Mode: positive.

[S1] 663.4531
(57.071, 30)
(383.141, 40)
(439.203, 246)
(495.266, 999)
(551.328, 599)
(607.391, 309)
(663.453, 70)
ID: Neutral formula C42H63O4P ([M+H]+); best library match Tris(2,4-di-tert-butylphenyl)phosphate, SMILES CC(C)(C)c1ccc(OP(=O)(Oc2ccc(C(C)(C)C)cc2C(C)(C)C)Oc2ccc(C(C)(C)C)cc2C(C)(C)C)c(C(C)(C)C)c1. (Organic acids and derivatives / Organic phosphoric acids and derivatives). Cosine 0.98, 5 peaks. Observed at 475 s.
Fragment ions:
  383.141 C22H24O4P+
  439.203 C26H32O4P+
  495.266 C30H40O4P+
  551.328 C34H48O4P+
  607.391 C38H56O4P+
  663.453 C42H64O4P+ precursor

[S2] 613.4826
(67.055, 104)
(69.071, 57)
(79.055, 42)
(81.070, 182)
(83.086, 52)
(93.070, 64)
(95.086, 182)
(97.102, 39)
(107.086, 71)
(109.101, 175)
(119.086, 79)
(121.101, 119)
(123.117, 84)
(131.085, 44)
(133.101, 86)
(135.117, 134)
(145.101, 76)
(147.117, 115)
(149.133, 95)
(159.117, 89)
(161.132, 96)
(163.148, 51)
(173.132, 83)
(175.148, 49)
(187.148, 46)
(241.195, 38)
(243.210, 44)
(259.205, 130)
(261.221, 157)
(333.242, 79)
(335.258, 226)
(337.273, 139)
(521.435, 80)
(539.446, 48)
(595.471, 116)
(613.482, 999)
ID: Ion C39H65O5+, likely [M+H]+ of C39H64O5; structure open. Likely class: Glycerolipids. Observed at 474 s.
Fragment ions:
  67.055 C5H7+
  69.071 C5H9+
  79.055 C6H7+
  81.070 C6H9+
  83.086 C6H11+
  93.070 C7H9+
  95.086 C7H11+
  97.102 C7H13+
  107.086 C8H11+
  109.101 C8H13+
  119.086 C9H11+
  121.101 C9H13+
  123.117 C9H15+
  131.085 C10H11+
  133.101 C10H13+
  135.117 C10H15+
  145.101 C11H13+
  147.117 C11H15+
  149.133 C11H17+
  159.117 C12H15+
  161.132 C12H17+
  163.148 C12H19+
  173.132 C13H17+
  175.148 C13H19+
  187.148 C14H19+
  241.195 C18H25+
  243.210 C18H27+
  259.205 C18H27O+
  261.221 C18H29O+
  333.242 C21H33O3+
  335.258 C21H35O3+
  337.273 C21H37O3+
  521.435 C36H57O2+
  539.446 C36H59O3+
  595.471 C39H63O4+
  613.482 C39H65O5+ precursor

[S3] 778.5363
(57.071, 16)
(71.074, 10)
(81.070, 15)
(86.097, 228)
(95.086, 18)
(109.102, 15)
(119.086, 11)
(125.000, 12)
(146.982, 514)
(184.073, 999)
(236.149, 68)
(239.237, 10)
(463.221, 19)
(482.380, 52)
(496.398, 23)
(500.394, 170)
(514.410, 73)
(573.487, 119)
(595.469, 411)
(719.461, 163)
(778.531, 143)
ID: The ion is C42H78NNaO8P+. Likely class: Glycerophospholipids. Observed at 469 s.
Fragment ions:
  86.097 C5H12N+
  146.982 C2H5NaO4P+
  236.149 C10H22NO5+
  482.380 C26H53NNaO5+
  719.461 C39H69NaO8P+
  778.531 C42H78NNaO8P+ precursor

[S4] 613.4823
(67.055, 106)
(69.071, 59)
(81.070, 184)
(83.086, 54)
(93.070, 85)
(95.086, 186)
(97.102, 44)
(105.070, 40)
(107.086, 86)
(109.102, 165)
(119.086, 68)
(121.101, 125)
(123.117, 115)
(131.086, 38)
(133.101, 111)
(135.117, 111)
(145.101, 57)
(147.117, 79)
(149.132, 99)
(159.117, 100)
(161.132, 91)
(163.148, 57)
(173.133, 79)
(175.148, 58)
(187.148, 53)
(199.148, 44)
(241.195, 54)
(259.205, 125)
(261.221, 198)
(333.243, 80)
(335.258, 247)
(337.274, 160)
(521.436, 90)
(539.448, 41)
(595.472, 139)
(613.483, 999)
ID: Ion C39H65O5+, likely [M+H]+ of C39H64O5; structure open. Likely class: Glycerolipids. Observed at 472 s.
Fragment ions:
  67.055 C5H7+
  69.071 C5H9+
  81.070 C6H9+
  83.086 C6H11+
  93.070 C7H9+
  95.086 C7H11+
  97.102 C7H13+
  105.070 C8H9+
  107.086 C8H11+
  109.102 C8H13+
  119.086 C9H11+
  121.101 C9H13+
  123.117 C9H15+
  131.086 C10H11+
  133.101 C10H13+
  135.117 C10H15+
  145.101 C11H13+
  147.117 C11H15+
  149.132 C11H17+
  159.117 C12H15+
  161.132 C12H17+
  163.148 C12H19+
  173.133 C13H17+
  175.148 C13H19+
  187.148 C14H19+
  199.148 C15H19+
  241.195 C18H25+
  259.205 C18H27O+
  261.221 C18H29O+
  333.243 C21H33O3+
  335.258 C21H35O3+
  337.274 C21H37O3+
  521.436 C36H57O2+
  539.448 C36H59O3+
  595.472 C39H63O4+
  613.483 C39H65O5+ precursor

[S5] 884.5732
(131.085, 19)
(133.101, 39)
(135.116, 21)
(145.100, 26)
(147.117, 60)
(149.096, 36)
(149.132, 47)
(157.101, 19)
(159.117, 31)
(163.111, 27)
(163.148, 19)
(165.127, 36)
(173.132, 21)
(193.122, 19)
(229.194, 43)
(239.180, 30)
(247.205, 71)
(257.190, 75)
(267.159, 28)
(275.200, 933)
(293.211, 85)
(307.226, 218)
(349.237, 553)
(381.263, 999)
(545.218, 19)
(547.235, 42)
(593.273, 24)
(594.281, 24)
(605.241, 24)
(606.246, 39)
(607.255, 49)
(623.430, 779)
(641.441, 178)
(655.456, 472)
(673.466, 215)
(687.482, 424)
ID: No annotation. Observed at 470 s.

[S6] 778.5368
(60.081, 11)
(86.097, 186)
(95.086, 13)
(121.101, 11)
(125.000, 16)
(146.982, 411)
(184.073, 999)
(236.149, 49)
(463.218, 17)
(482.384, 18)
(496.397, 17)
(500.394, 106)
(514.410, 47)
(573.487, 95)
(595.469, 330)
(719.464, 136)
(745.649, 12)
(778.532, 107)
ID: The ion is C42H78NNaO8P+. Likely class: Glycerophospholipids. Observed at 457 s.
Fragment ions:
  86.097 C5H12N+
  146.982 C2H5NaO4P+
  236.149 C10H22NO5+
  719.464 C39H69NaO8P+
  778.532 C42H78NNaO8P+ precursor

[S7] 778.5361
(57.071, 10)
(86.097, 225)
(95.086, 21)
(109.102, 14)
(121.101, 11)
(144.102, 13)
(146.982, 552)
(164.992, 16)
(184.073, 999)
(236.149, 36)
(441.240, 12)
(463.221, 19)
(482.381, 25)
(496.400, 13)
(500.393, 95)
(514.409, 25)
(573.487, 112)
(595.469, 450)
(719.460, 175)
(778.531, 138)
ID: The ion is C42H78NNaO8P+. Likely class: Glycerophospholipids. Observed at 460 s.
Fragment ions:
  86.097 C5H12N+
  146.982 C2H5NaO4P+
  719.460 C39H69NaO8P+
  778.531 C42H78NNaO8P+ precursor

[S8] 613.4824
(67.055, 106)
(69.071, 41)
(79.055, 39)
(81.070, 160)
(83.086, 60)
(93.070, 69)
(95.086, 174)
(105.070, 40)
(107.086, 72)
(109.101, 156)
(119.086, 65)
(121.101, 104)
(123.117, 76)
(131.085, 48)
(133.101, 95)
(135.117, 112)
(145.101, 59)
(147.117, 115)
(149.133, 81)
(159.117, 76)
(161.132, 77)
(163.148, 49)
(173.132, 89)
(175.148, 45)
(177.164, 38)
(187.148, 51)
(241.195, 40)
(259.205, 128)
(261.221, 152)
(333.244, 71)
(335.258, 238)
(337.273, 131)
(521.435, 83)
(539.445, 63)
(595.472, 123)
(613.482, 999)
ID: Ion C39H65O5+, likely [M+H]+ of C39H64O5; structure open. Likely class: Glycerolipids. Observed at 471 s.
Fragment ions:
  67.055 C5H7+
  69.071 C5H9+
  79.055 C6H7+
  81.070 C6H9+
  83.086 C6H11+
  93.070 C7H9+
  95.086 C7H11+
  105.070 C8H9+
  107.086 C8H11+
  109.101 C8H13+
  119.086 C9H11+
  121.101 C9H13+
  123.117 C9H15+
  131.085 C10H11+
  133.101 C10H13+
  135.117 C10H15+
  145.101 C11H13+
  147.117 C11H15+
  149.133 C11H17+
  159.117 C12H15+
  161.132 C12H17+
  163.148 C12H19+
  173.132 C13H17+
  175.148 C13H19+
  177.164 C13H21+
  187.148 C14H19+
  241.195 C18H25+
  259.205 C18H27O+
  261.221 C18H29O+
  333.244 C21H33O3+
  335.258 C21H35O3+
  337.273 C21H37O3+
  521.435 C36H57O2+
  539.445 C36H59O3+
  595.472 C39H63O4+
  613.482 C39H65O5+ precursor

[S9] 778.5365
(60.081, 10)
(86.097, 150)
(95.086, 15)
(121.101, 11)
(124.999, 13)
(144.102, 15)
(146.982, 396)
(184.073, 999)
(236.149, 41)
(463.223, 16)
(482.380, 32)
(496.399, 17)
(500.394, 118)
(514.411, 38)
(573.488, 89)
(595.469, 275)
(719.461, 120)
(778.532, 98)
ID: The ion is C42H78NNaO8P+. Likely class: Glycerophospholipids. Observed at 463 s.
Fragment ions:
  86.097 C5H12N+
  146.982 C2H5NaO4P+
  236.149 C10H22NO5+
  719.461 C39H69NaO8P+
  778.532 C42H78NNaO8P+ precursor

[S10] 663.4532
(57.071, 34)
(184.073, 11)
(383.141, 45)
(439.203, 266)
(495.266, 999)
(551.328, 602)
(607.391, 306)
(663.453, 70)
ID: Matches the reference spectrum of Tris(2,4-di-tert-butylphenyl)phosphate. Formula C42H63O4P, ion [M+H]+, structure CC(C)(C)c1ccc(OP(=O)(Oc2ccc(C(C)(C)C)cc2C(C)(C)C)Oc2ccc(C(C)(C)C)cc2C(C)(C)C)c(C(C)(C)C)c1. Isomers are not excluded. Class: Organic acids and derivatives > Organic phosphoric acids and derivatives. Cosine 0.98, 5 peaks. Observed at 469 s.
Fragment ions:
  383.141 C22H24O4P+
  439.203 C26H32O4P+
  495.266 C30H40O4P+
  551.328 C34H48O4P+
  607.391 C38H56O4P+
  663.453 C42H64O4P+ precursor

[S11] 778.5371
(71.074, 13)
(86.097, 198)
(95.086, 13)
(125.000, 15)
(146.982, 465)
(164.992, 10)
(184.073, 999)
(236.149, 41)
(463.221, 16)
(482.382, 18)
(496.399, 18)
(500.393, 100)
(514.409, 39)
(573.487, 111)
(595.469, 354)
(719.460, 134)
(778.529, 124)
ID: The ion is C42H78NNaO8P+. Likely class: Glycerophospholipids. Observed at 459 s.
Fragment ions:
  86.097 C5H12N+
  146.982 C2H5NaO4P+
  236.149 C10H22NO5+
  719.460 C39H69NaO8P+
  778.529 C42H78NNaO8P+ precursor

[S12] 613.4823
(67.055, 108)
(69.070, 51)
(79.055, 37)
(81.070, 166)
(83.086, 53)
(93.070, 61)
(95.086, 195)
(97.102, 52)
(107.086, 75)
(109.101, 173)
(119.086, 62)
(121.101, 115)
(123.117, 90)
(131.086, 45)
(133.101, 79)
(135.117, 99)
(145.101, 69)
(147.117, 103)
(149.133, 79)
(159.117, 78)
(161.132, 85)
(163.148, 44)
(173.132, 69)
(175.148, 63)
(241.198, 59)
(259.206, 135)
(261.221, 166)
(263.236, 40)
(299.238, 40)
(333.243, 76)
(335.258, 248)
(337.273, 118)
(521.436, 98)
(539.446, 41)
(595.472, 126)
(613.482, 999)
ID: Ion C39H65O5+, likely [M+H]+ of C39H64O5; structure open. Likely class: Glycerolipids. Observed at 470 s.
Fragment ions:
  67.055 C5H7+
  69.070 C5H9+
  79.055 C6H7+
  81.070 C6H9+
  83.086 C6H11+
  93.070 C7H9+
  95.086 C7H11+
  97.102 C7H13+
  107.086 C8H11+
  109.101 C8H13+
  119.086 C9H11+
  121.101 C9H13+
  123.117 C9H15+
  131.086 C10H11+
  133.101 C10H13+
  135.117 C10H15+
  145.101 C11H13+
  147.117 C11H15+
  149.133 C11H17+
  159.117 C12H15+
  161.132 C12H17+
  163.148 C12H19+
  173.132 C13H17+
  175.148 C13H19+
  259.206 C18H27O+
  261.221 C18H29O+
  263.236 C18H31O+
  299.238 C21H31O+
  333.243 C21H33O3+
  335.258 C21H35O3+
  337.273 C21H37O3+
  521.436 C36H57O2+
  539.446 C36H59O3+
  595.472 C39H63O4+
  613.482 C39H65O5+ precursor

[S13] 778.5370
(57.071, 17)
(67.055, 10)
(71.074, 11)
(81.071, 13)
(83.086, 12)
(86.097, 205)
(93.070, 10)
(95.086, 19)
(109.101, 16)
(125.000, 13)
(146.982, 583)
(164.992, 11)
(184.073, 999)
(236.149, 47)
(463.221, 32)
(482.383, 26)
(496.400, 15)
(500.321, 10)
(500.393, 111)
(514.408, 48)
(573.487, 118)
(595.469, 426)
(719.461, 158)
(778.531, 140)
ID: The ion is C42H78NNaO8P+. Likely class: Glycerophospholipids. Observed at 466 s.
Fragment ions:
  86.097 C5H12N+
  146.982 C2H5NaO4P+
  236.149 C10H22NO5+
  719.461 C39H69NaO8P+
  778.531 C42H78NNaO8P+ precursor

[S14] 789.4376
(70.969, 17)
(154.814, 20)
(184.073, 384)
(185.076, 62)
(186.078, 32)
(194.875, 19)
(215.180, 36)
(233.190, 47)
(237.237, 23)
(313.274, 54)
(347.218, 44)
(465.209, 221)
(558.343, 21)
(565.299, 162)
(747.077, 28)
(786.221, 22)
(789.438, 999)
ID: No annotation. Observed at 444 s.

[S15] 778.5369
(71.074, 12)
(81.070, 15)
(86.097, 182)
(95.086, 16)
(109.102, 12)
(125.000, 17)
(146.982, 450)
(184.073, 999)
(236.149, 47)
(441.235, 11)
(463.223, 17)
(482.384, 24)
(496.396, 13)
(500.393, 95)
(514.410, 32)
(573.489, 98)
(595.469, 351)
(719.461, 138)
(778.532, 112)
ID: The ion is C42H78NNaO8P+. Likely class: Glycerophospholipids. Observed at 462 s.
Fragment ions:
  86.097 C5H12N+
  146.982 C2H5NaO4P+
  236.149 C10H22NO5+
  719.461 C39H69NaO8P+
  778.532 C42H78NNaO8P+ precursor

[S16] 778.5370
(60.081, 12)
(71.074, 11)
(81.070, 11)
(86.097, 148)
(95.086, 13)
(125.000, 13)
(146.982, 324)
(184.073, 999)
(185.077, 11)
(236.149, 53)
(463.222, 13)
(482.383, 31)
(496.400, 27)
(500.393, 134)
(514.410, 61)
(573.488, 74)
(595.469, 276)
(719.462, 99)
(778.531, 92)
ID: The ion is C42H78NNaO8P+. Likely class: Glycerophospholipids. Observed at 465 s.
Fragment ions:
  86.097 C5H12N+
  146.982 C2H5NaO4P+
  236.149 C10H22NO5+
  719.462 C39H69NaO8P+
  778.531 C42H78NNaO8P+ precursor

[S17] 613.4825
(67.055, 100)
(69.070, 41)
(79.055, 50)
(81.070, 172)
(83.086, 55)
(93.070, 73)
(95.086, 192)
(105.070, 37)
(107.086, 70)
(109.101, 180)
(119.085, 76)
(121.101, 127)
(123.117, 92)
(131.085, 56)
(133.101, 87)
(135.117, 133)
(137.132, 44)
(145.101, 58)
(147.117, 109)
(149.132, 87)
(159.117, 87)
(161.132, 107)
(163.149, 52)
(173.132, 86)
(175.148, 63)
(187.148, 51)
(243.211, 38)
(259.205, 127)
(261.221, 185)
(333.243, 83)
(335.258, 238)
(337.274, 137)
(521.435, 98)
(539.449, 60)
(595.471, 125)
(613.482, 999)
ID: Ion C39H65O5+, likely [M+H]+ of C39H64O5; structure open. Likely class: Glycerolipids. Observed at 473 s.
Fragment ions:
  67.055 C5H7+
  69.070 C5H9+
  79.055 C6H7+
  81.070 C6H9+
  83.086 C6H11+
  93.070 C7H9+
  95.086 C7H11+
  105.070 C8H9+
  107.086 C8H11+
  109.101 C8H13+
  119.085 C9H11+
  121.101 C9H13+
  123.117 C9H15+
  131.085 C10H11+
  133.101 C10H13+
  135.117 C10H15+
  137.132 C10H17+
  145.101 C11H13+
  147.117 C11H15+
  149.132 C11H17+
  159.117 C12H15+
  161.132 C12H17+
  163.149 C12H19+
  173.132 C13H17+
  175.148 C13H19+
  187.148 C14H19+
  243.211 C18H27+
  259.205 C18H27O+
  261.221 C18H29O+
  333.243 C21H33O3+
  335.258 C21H35O3+
  337.274 C21H37O3+
  521.435 C36H57O2+
  539.449 C36H59O3+
  595.471 C39H63O4+
  613.482 C39H65O5+ precursor

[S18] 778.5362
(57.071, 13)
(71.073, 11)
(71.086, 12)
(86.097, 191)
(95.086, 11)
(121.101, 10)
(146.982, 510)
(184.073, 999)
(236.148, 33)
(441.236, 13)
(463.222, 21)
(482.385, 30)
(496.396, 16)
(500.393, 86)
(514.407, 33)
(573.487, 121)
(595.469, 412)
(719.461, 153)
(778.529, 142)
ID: The ion is C42H78NNaO8P+. Likely class: Glycerophospholipids. Observed at 461 s.
Fragment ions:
  86.097 C5H12N+
  146.982 C2H5NaO4P+
  719.461 C39H69NaO8P+
  778.529 C42H78NNaO8P+ precursor

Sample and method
Organism or sample type: Siderasis fuscata
MS platform: Orbitrap Fusion
Sample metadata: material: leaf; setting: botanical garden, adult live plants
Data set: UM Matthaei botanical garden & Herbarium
